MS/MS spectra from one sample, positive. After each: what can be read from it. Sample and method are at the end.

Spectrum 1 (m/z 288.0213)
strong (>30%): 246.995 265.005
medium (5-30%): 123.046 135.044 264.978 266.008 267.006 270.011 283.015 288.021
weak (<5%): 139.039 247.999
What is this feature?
Unassigned. It comes off at 65 s.

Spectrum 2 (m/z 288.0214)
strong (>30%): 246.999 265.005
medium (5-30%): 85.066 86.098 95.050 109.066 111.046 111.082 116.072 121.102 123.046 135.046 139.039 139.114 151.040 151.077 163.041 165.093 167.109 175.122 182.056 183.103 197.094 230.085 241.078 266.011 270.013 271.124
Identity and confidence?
No annotation. It comes off at 77 s.

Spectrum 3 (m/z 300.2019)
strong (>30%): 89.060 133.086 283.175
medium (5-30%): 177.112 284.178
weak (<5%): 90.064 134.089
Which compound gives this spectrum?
Hexaethylene glycol, OCCOCCOCCOCCOCCOCCO; C12H26O7, [M+NH4]+. No standard was run. Estimated probability 0.94. It comes off at 79 s.
Ranked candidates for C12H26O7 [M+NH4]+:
- Hexaethylene glycol, OCCOCCOCCOCCOCCOCCO: 94%
- none of these: 6%
Fragment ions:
- 89.060 C4H9O2+ (*CCOCCO)
- 133.086 C6H13O3+ (*CCOCCOCCO)
- 283.175 C12H27O7+ (loss of NH3)

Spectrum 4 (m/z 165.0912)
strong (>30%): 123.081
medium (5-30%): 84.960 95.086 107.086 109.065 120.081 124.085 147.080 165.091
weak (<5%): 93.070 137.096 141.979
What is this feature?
Level 4: C10H13O2+. It comes off at 82 s.
Fragment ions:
- 93.070 C7H9+ (loss of C3H4O2)
- 95.086 C7H11+ (loss of C3H2O2)
- 107.086 C8H11+ (loss of C2H2O2)
- 109.065 C7H9O+ (loss of C3H4O)
- 123.081 C8H11O+ (loss of C2H2O)
- 137.096 C9H13O+ (loss of CO)
- 147.080 C10H11O+ (loss of H2O)
- 165.091 precursor

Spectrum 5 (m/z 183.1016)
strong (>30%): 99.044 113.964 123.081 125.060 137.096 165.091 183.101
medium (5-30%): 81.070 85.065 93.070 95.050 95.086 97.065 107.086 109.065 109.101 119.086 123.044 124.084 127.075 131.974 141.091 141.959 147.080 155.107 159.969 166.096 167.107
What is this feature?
Composition C10H15O3+; not identified further. Estimated probability 1.00. It comes off at 84 s.
Fragment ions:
- 81.070 C6H9+ (loss of C4H6O3)
- 85.065 C5H9O+ (loss of C5H6O2)
- 93.070 C7H9+ (loss of C3H6O3)
- 95.050 C6H7O+ (loss of C4H8O2)
- 95.086 C7H11+ (loss of C3H4O3)
- 97.065 C6H9O+ (loss of C4H6O2)
- 99.044 C5H7O2+ (loss of C5H8O)
- 107.086 C8H11+ (loss of C2H4O3)
- 109.065 C7H9O+ (loss of C3H6O2)
- 109.101 C8H13+ (loss of C2H2O3)
- 119.086 C9H11+ (loss of CH2O2 + H2O)
- 123.044 C7H7O2+ (loss of C3H8O)
- 123.081 C8H11O+ (loss of C2H4O2)
- 125.060 C7H9O2+ (loss of C3H6O)
- 127.075 C7H11O2+ (loss of C3H4O)
- 137.096 C9H13O+ (loss of CH2O2)
- 141.091 C8H13O2+ (loss of C2H2O)
- 147.080 C10H11O+ (loss of 2 H2O)
- 155.107 C9H15O2+ (loss of CO)
- 165.091 C10H13O2+ (loss of H2O)
- 183.101 precursor

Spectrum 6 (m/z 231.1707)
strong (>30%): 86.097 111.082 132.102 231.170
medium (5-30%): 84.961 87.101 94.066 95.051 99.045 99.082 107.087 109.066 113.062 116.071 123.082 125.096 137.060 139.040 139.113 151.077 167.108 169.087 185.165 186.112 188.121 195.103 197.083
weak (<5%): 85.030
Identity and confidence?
Ion C11H23N2O3+, likely [M+H]+ of C11H22N2O3; structure open. Estimated probability 0.94. It comes off at 71 s.
Fragment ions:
- 86.097 C5H12N+ (loss of C6H11NO3)
- 116.071 C5H10NO2+ (loss of C6H13NO)
- 125.096 C8H13O+ (loss of C3H10N2O2)
- 132.102 C6H14NO2+ (loss of C5H9NO)
- 185.165 C10H21N2O+ (loss of CH2O2)
- 186.112 C9H16NO3+ (loss of C2H7N)
- 231.170 precursor

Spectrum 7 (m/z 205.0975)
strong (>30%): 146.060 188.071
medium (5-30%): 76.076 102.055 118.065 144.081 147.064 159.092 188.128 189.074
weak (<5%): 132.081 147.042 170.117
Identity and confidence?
[M+H]+ of C11H12N2O2. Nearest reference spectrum Tryptophan, NC(Cc1c[nH]c2ccccc12)C(=O)O; the fit is partial, so an isomer is as likely. The spectrum does not separate it from O=C(O)CNCc1c[nH]c2ccccc12. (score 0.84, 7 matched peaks). It comes off at 77 s.
Fragment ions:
- 118.065 C8H8N+ (loss of C3H5NO2)
- 132.081 C9H10N+ (loss of C2H3NO2)
- 144.081 C10H10N+ (loss of CH3NO2)
- 146.060 C9H8NO+ (loss of C2H5NO)
- 159.092 C10H11N2+ (loss of CH2O2)
- 188.071 C11H10NO2+ (loss of NH3)

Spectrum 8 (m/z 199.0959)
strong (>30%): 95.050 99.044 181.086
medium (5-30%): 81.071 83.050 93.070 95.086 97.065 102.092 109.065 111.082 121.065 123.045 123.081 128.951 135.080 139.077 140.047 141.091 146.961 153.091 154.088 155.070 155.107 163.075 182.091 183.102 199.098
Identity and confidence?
Ion C10H15O4+, likely [M+H]+ of C10H14O4; structure open. Estimated probability 0.86. It comes off at 80 s.
Fragment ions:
- 83.050 C5H7O+ (loss of C5H8O3)
- 93.070 C7H9+ (loss of C3H6O4)
- 95.050 C6H7O+ (loss of C4H8O3)
- 95.086 C7H11+ (loss of C3H4O4)
- 97.065 C6H9O+ (loss of C4H6O3)
- 99.044 C5H7O2+ (loss of C5H8O2)
- 109.065 C7H9O+ (loss of C3H6O3)
- 121.065 C8H9O+ (loss of C2H6O3)
- 123.045 C7H7O2+ (loss of C3H8O2)
- 123.081 C8H11O+ (loss of C2H4O3)
- 135.080 C9H11O+ (loss of CH2O2 + H2O)
- 140.047 C7H8O3+•
- 141.091 C8H13O2+ (loss of C2H2O2)
- 153.091 C9H13O2+ (loss of CH2O2)
- 155.070 C8H11O3+ (loss of C2H4O)
- 155.107 C9H15O2+ (loss of CO2)
- 163.075 C10H11O2+ (loss of 2 H2O)
- 181.086 C10H13O3+ (loss of H2O)
- 199.098 precursor

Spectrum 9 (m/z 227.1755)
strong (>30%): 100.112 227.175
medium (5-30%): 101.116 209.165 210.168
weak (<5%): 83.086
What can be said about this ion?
Composition C12H23N2O2+; not identified further. Estimated probability 1.00. It comes off at 77 s.
Fragment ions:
- 83.086 C6H11+ (loss of C6H12N2O2)
- 100.112 C6H14N+ (loss of C6H9NO2)
- 209.165 C12H21N2O+ (loss of H2O)
- 227.175 precursor

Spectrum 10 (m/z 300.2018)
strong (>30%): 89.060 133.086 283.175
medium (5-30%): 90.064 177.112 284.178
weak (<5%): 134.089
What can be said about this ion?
Hexaethylene glycol, OCCOCCOCCOCCOCCOCCO; C12H26O7, [M+NH4]+. No standard was run. Class: Organooxygen compounds. Estimated probability 0.94. It comes off at 84 s.
Ranked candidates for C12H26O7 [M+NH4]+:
- Hexaethylene glycol, OCCOCCOCCOCCOCCOCCO: 94%
- none of these: 6%
Fragment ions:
- 89.060 C4H9O2+ (*CCOCCO)
- 133.086 C6H13O3+ (*CCOCCOCCO)
- 283.175 C12H27O7+ (loss of NH3)

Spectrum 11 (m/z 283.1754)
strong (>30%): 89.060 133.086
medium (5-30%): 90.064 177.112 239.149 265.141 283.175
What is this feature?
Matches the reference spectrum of Hexaethylene glycol. Formula C12H26O7, ion [M+H]+, structure OCCOCCOCCOCCOCCOCCO. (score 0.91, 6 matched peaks) Co-elutes with scan 10, which gives this ion as a fragment: possibly formed in the source. It comes off at 87 s.
Fragment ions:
- 89.060 C4H9O2+ (*CCOCCO)
- 133.086 C6H13O3+ (*CCOCCOCCO)
- 177.112 C8H17O4+ (*CCOCCOCCOCCO)
- 239.149 C10H23O6+ (loss of C2H4O)
- 283.175 precursor

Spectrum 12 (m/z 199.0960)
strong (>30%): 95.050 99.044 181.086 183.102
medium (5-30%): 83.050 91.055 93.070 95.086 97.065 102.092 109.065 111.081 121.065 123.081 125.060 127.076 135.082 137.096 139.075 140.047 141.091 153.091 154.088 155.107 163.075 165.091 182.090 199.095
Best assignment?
Composition C10H15O4+; not identified further. Estimated probability 1.00. It comes off at 86 s.
Fragment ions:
- 83.050 C5H7O+ (loss of C5H8O3)
- 91.055 C7H7+ (loss of C3H8O4)
- 93.070 C7H9+ (loss of C3H6O4)
- 95.050 C6H7O+ (loss of C4H8O3)
- 95.086 C7H11+ (loss of C3H4O4)
- 97.065 C6H9O+ (loss of C4H6O3)
- 99.044 C5H7O2+ (loss of C5H8O2)
- 109.065 C7H9O+ (loss of C3H6O3)
- 111.081 C7H11O+ (loss of C3H4O3)
- 121.065 C8H9O+ (loss of C2H6O3)
- 123.081 C8H11O+ (loss of C2H4O3)
- 125.060 C7H9O2+ (loss of C3H6O2)
- 127.076 C7H11O2+ (loss of C3H4O2)
- 137.096 C9H13O+ (loss of CH2O3)
- 139.075 C8H11O2+ (loss of C2H4O2)
- 140.047 C7H8O3+•
- 141.091 C8H13O2+ (loss of C2H2O2)
- 153.091 C9H13O2+ (loss of CH2O2)
- 155.107 C9H15O2+ (loss of CO2)
- 163.075 C10H11O2+ (loss of 2 H2O)
- 181.086 C10H13O3+ (loss of H2O)
- 199.095 precursor

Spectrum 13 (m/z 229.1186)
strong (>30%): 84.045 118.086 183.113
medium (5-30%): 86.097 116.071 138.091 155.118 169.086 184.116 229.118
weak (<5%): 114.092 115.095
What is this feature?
Level 3: C10H16N2O4 | [M+H]+ | Pyroglutamylvaline or isomer | CC(C)C(NC(=O)C1CCC(=O)N1)C(=O)O. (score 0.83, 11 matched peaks). It comes off at 63 s.
Fragment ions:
- 84.045 C4H6NO+ (loss of C6H11NO3)
- 86.097 C5H12N+ (loss of C5H5NO4)
- 116.071 C5H10NO2+ (loss of C5H7NO2)
- 118.086 C5H12NO2+ (loss of C5H5NO2)
- 138.091 C8H12NO+ (loss of C2H5NO3)
- 155.118 C8H15N2O+ (loss of C2H2O3)
- 183.113 C9H15N2O2+ (loss of CH2O2)
- 229.118 precursor

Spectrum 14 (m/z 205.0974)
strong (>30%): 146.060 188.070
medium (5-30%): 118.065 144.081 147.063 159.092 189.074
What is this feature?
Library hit: Tryptophan; C11H12N2O2; [M+H]+; NC(Cc1c[nH]c2ccccc12)C(=O)O. The isomer O=C(O)CNCc1c[nH]c2ccccc12 fits about as well. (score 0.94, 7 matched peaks). It comes off at 71 s.
Fragment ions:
- 118.065 C8H8N+ (loss of C3H5NO2)
- 144.081 C10H10N+ (loss of CH3NO2)
- 146.060 C9H8NO+ (loss of C2H5NO)
- 159.092 C10H11N2+ (loss of CH2O2)
- 188.070 C11H10NO2+ (loss of NH3)

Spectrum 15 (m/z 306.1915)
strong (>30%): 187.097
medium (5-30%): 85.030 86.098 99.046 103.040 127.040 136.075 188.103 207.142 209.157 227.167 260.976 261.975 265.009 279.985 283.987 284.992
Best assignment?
Unknown. It comes off at 69 s.

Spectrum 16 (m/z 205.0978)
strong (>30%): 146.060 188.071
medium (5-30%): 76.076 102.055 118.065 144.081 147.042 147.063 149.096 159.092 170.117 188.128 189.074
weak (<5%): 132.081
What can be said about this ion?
Ion C11H13N2O2+, likely [M+H]+ of C11H12N2O2; structure open. Estimated probability 0.96. It comes off at 83 s.
Ranked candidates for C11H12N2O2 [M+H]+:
- Tryptophan, NC(Cc1c[nH]c2ccccc12)C(=O)O: 41%
- 2-(1H-indol-3-ylmethylamino)acetic acid, O=C(O)CNCc1c[nH]c2ccccc12: 5%
- none of these: 54%
Fragment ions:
- 102.055 C4H8NO2+ (loss of C7H5N)
- 118.065 C8H8N+ (loss of C3H5NO2)
- 132.081 C9H10N+ (loss of C2H3NO2)
- 144.081 C10H10N+ (loss of CH3NO2)
- 146.060 C9H8NO+ (loss of C2H5NO)
- 149.096 C10H13O+ (loss of CN2O)
- 159.092 C10H11N2+ (loss of CH2O2)
- 188.071 C11H10NO2+ (loss of NH3)

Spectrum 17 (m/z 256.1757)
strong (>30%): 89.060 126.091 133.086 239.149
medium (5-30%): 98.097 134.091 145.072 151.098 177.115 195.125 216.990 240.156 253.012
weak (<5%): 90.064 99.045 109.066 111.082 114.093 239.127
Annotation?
Composition C10H26NO6+; not identified further. Class: Organooxygen compounds. Estimated probability 1.00. It comes off at 66 s.
Fragment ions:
- 89.060 C4H9O2+ (loss of C6H17NO4)
- 133.086 C6H13O3+ (loss of C4H13NO3)
- 239.149 C10H23O6+ (loss of NH3)

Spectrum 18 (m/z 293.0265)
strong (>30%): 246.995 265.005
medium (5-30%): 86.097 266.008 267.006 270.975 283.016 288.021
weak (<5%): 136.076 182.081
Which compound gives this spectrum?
No confident match or formula. It comes off at 70 s.

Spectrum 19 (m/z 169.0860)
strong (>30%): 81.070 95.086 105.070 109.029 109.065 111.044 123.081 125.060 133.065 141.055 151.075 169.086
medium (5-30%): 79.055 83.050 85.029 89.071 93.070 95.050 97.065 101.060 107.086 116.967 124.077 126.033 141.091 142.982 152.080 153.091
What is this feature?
Composition C9H13O3+; not identified further. Estimated probability 1.00. It comes off at 73 s.
Fragment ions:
- 79.055 C6H7+ (loss of C3H6O3)
- 81.070 C6H9+ (loss of C3H4O3)
- 83.050 C5H7O+ (loss of C4H6O2)
- 85.029 C4H5O2+ (loss of C5H8O)
- 93.070 C7H9+ (loss of C2H4O3)
- 95.050 C6H7O+ (loss of C3H6O2)
- 95.086 C7H11+ (loss of C2H2O3)
- 97.065 C6H9O+ (loss of C3H4O2)
- 101.060 C5H9O2+ (loss of C4H4O)
- 105.070 C8H9+ (loss of CH2O2 + H2O)
- 107.086 C8H11+ (loss of CH2O3)
- 109.029 C6H5O2+ (loss of C3H8O)
- 109.065 C7H9O+ (loss of C2H4O2)
- 111.044 C6H7O2+ (loss of C3H6O)
- 123.081 C8H11O+ (loss of CH2O2)
- 125.060 C7H9O2+ (loss of C2H4O)
- 133.065 C9H9O+ (loss of 2 H2O)
- 141.055 C7H9O3+ (loss of C2H4)
- 141.091 C8H13O2+ (loss of CO)
- 151.075 C9H11O2+ (loss of H2O)
- 169.086 precursor

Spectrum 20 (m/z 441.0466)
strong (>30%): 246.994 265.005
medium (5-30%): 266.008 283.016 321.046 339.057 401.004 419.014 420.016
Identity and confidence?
Unknown. It comes off at 63 s.

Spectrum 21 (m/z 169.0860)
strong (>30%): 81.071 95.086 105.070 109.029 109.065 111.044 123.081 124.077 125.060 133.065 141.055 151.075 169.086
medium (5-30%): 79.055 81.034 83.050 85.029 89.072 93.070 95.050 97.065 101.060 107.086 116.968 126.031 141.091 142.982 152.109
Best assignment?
Composition C9H13O3+; not identified further. Estimated probability 1.00. It comes off at 78 s.
Fragment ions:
- 79.055 C6H7+ (loss of C3H6O3)
- 81.034 C5H5O+ (loss of C4H8O2)
- 81.071 C6H9+ (loss of C3H4O3)
- 83.050 C5H7O+ (loss of C4H6O2)
- 85.029 C4H5O2+ (loss of C5H8O)
- 93.070 C7H9+ (loss of C2H4O3)
- 95.050 C6H7O+ (loss of C3H6O2)
- 95.086 C7H11+ (loss of C2H2O3)
- 97.065 C6H9O+ (loss of C3H4O2)
- 101.060 C5H9O2+ (loss of C4H4O)
- 105.070 C8H9+ (loss of CH2O2 + H2O)
- 107.086 C8H11+ (loss of CH2O3)
- 109.029 C6H5O2+ (loss of C3H8O)
- 109.065 C7H9O+ (loss of C2H4O2)
- 111.044 C6H7O2+ (loss of C3H6O)
- 123.081 C8H11O+ (loss of CH2O2)
- 125.060 C7H9O2+ (loss of C2H4O)
- 126.031 C6H6O3+•
- 133.065 C9H9O+ (loss of 2 H2O)
- 141.055 C7H9O3+ (loss of C2H4)
- 141.091 C8H13O2+ (loss of CO)
- 151.075 C9H11O2+ (loss of H2O)
- 169.086 precursor

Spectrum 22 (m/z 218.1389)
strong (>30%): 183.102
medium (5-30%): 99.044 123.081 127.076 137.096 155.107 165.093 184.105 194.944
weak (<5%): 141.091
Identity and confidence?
Ion C10H20NO4+, likely [M+NH4]+ of C10H16O4; structure open. Estimated probability 0.99. It comes off at 84 s.
Ranked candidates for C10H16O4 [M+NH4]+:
- 6,9-dioxo-decanoic acid, CC(=O)CCC(=O)CCCCC(=O)O: 18%
- none of these: 82%
Fragment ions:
- 99.044 C5H7O2+ (loss of C5H13NO2)
- 123.081 C8H11O+ (loss of C2H9NO3)
- 127.076 C7H11O2+ (loss of C3H9NO2)
- 137.096 C9H13O+ (loss of CH7NO3)
- 141.091 C8H13O2+ (loss of C2H7NO2)
- 155.107 C9H15O2+ (loss of CH5NO2)
- 183.102 C10H15O3+ (loss of H2O + NH3)

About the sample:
Organism or sample type: Homo sapiens
Instrument: Q Exactive
Preparation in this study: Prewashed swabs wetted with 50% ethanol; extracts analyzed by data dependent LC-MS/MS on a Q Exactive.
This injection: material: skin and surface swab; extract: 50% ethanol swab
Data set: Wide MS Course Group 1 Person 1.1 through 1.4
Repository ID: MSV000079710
